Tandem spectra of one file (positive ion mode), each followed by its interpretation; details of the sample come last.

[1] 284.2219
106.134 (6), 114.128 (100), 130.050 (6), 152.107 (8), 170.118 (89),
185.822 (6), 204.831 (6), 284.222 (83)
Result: Fragment formulas: 170.118 C9H16NO2+, 152.107 C9H14NO+, 130.050 C5H8NO3+, 114.128 C7H16N+. The ion is C16H30NO3+. RT 255 s.

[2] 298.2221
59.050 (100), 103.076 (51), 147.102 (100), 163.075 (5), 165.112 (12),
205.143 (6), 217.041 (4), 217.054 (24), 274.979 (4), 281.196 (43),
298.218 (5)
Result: C13H32NO6+; most likely C13H28O6 as [M+NH4]+. No structure assigned. RT 246 s.

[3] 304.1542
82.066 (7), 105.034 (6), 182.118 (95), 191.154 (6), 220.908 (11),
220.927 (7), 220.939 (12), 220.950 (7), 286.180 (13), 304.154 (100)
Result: Peaks explained: 182.118 C10H16NO2+, 105.034 C7H5O+, 82.066 C5H8N+. C17H22NO4+; most likely C17H21NO4 as [M+H]+. No structure assigned. Likely class: Benzene and substituted derivatives. RT 229 s.
Chance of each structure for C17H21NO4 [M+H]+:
- Cocaine, COC(=O)C1C(OC(=O)c2ccccc2)CC2CCC1N2C: 0.36
- CCOC(=O)C1C2CCC(CC1OC(=O)c1ccccc1)N2: 0.08
- COC(=O)C1(OC(=O)c2ccccc2)CC2CCC(C1)N2C: 0.03
- other: 0.53

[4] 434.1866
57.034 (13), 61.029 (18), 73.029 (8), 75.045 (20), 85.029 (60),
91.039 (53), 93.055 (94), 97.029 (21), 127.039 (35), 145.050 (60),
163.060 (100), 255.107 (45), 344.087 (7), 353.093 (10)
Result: C15H32NO13+; most likely C15H28O13 as [M+NH4]+. No structure assigned. Likely class: Glycerolipids. RT 53 s.
Chance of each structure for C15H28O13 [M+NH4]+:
- OCC(O)COC1OC(COC2OC(CO)C(O)C(O)C2O)C(O)C(O)C1O: 0.09
- OCC1OC(OCC(O)COC2OC(CO)C(O)C(O)C2O)C(O)C(O)C1O: 0.05
- 2-(D-glucopyranosyloxy)-3-hydroxypropyl D-galactopyranoside, OCC(COC1OC(CO)C(O)C(O)C1O)OC1OC(CO)C(O)C(O)C1O: 0.04
- other: 0.82

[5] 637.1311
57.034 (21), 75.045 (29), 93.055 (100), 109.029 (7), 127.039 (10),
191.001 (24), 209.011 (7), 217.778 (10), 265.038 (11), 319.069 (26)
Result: Assigned ions: 319.069 C9H19O10S+, 191.001 C6H7O5S+, 93.055 C3H9O3+, 75.045 C3H7O2+. The ion is C18H37O20S2+. Likely class: Glycerolipids. RT 114 s.
Chance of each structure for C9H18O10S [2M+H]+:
- O=S(=O)(O)CC1OC(OCC(O)CO)C(O)C(O)C1O: 0.30
- O=S(=O)(O)CC1OC(OC(CO)CO)C(O)C(O)C1O: 0.13
- other: 0.57

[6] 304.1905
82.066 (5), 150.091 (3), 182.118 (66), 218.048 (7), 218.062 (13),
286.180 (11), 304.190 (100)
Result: Assigned ions: 286.180 C18H24NO2+, 182.118 C10H16NO2+. The ion is C18H26NO3+. RT 221 s.

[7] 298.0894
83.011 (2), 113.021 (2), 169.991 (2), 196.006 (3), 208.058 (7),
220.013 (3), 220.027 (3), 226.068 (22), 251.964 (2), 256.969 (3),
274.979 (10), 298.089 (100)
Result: C11H17NNaO7+; most likely C11H17NO7 as [M+Na]+. No structure assigned. RT 125 s.
Chance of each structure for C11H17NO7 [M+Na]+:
- CC(O)=NC1C2OCC(O2)C(O)C1OC(C)C(=O)O: 0.16
- other: 0.84

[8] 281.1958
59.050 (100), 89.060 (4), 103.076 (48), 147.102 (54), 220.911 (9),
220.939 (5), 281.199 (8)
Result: Fragments: 147.102 C7H15O3+, 59.050 C3H7O+. C13H29O6+; most likely C13H28O6 as [M+H]+. No structure assigned. RT 247 s.
Chance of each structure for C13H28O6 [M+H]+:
- COCCOCCOCCOCC(C)OCCOC (in silico): 0.06
- COCCOCCOCCOCC(C)OCC(C)O (in silico): 0.06
- other: 0.88

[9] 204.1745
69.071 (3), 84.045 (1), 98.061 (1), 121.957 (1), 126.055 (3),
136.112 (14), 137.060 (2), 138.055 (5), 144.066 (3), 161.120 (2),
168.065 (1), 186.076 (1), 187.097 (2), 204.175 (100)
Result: The ion is C14H22N+. RT 242 s.

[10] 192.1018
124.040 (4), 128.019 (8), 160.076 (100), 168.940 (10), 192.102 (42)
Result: The ion is C11H14NO2+. RT 134 s.

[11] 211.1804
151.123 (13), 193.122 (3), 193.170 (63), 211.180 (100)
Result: C12H23N2O+; most likely C12H22N2O as [M+H]+. No structure assigned. RT 168 s.

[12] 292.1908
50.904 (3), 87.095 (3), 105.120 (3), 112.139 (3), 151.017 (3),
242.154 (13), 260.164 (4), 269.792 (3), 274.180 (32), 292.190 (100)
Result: C17H26NO3+; most likely C17H25NO3 as [M+H]+. No structure assigned. RT 267 s.
Chance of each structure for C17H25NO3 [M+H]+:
- Lyconnotine, COC(=O)C(C)CC12C3=CCC(O)C1CCCN2CC=C3: 0.15
- Annopodine, COC(=O)C1=C2CC3CN4CCCC(C(O)C1)C24CC3C: 0.11
- COC(=O)C(c1ccccc1)C1(O)CC(C)N(C)CC1C: 0.04
- other: 0.70

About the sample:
Source given for the study: environmental samples
Preparation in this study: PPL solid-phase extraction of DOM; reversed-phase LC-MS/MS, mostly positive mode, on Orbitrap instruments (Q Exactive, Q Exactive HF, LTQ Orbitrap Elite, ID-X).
Method: laboratory 8
Material: algae extract
Extract: PPL solid-phase extraction
Dataset: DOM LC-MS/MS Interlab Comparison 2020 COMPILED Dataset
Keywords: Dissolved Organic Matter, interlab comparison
